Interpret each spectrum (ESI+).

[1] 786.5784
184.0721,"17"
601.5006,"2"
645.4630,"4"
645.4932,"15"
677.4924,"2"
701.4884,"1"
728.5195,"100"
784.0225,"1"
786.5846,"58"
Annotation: No confident match or formula. Eluted at 5.2 min.

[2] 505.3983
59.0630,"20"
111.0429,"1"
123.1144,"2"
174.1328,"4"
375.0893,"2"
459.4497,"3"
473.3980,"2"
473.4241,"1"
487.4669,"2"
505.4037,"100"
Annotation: Not annotated. Eluted at 5.3 min.

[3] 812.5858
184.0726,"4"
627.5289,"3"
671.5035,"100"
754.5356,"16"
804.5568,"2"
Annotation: Unknown. Eluted at 5.7 min.

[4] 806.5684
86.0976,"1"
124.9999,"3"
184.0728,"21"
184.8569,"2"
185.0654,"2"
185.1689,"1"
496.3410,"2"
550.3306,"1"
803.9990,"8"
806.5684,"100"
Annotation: [M+H]+ of PC 38:6, C46H80NO8P (rule-based lipid annotation). Eluted at 6.2 min.
Peak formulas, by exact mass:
124.9999 = C2H6O4P+
184.0728 = C5H15NO4P+
550.3306 = C30H49NO6P+
806.5684 = precursor

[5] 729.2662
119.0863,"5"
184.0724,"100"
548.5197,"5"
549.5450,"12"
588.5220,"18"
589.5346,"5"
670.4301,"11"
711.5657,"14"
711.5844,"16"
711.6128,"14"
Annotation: Unknown. Eluted at 6.6 min.

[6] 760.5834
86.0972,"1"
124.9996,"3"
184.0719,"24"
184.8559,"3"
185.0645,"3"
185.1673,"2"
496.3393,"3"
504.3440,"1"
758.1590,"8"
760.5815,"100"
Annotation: [M+H]+ of PC 34:1, C42H82NO8P (rule-based lipid annotation). Sum composition; the individual chains are not resolved. Eluted at 6.7 min.
Peak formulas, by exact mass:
86.0972 = C5H12N+
124.9996 = C2H6O4P+
184.0719 = C9H12O4+•
496.3393 = C24H51NO7P+
504.3440 = C26H51NO6P+
760.5815 = precursor

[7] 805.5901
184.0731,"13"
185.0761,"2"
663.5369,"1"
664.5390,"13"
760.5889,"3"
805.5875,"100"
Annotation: No confident match or formula. Eluted at 6.7 min.

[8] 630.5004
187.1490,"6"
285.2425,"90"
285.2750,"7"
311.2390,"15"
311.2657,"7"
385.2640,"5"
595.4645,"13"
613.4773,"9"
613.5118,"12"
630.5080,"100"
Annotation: No confident match or formula. Eluted at 6.9 min.

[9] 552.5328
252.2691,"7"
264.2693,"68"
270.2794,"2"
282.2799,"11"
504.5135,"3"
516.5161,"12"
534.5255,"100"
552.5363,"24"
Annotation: Cer 18:1;O2/17:0, C35H69NO3, [M+H]+; ceramide by its class-specific fragments. Double-bond positions are not determined. Eluted at 7.2 min.
Peak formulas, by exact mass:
252.2691 = C17H34N+
264.2693 = C18H34N+
282.2799 = C18H36NO+
516.5161 = C35H66NO+
534.5255 = C35H68NO2+
552.5363 = precursor

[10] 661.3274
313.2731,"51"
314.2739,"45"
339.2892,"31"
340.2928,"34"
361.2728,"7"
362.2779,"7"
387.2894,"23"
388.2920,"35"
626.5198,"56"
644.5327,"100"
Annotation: Unknown. Eluted at 7.6 min.

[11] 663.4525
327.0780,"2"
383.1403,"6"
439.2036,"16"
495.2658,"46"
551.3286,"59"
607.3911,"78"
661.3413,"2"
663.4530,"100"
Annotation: Neutral formula C42H63O4P ([M+H]+); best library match Tris(2,4-di-tert-butylphenyl)phosphate, SMILES CC(C)(C)c1ccc(OP(=O)(Oc2ccc(C(C)(C)C)cc2C(C)(C)C)Oc2ccc(C(C)(C)C)cc2C(C)(C)C)c(C(C)(C)C)c1. (Organic acids and derivatives > Organic phosphoric acids and derivatives). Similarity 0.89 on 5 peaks. Eluted at 7.6 min.
Peak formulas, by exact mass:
383.1403 = C22H24O4P+
439.2036 = C26H32O4P+
495.2658 = C30H40O4P+
551.3286 = C34H48O4P+
607.3911 = C38H56O4P+
663.4530 = precursor

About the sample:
Method: positive mode
Run type: pooled QC
Title: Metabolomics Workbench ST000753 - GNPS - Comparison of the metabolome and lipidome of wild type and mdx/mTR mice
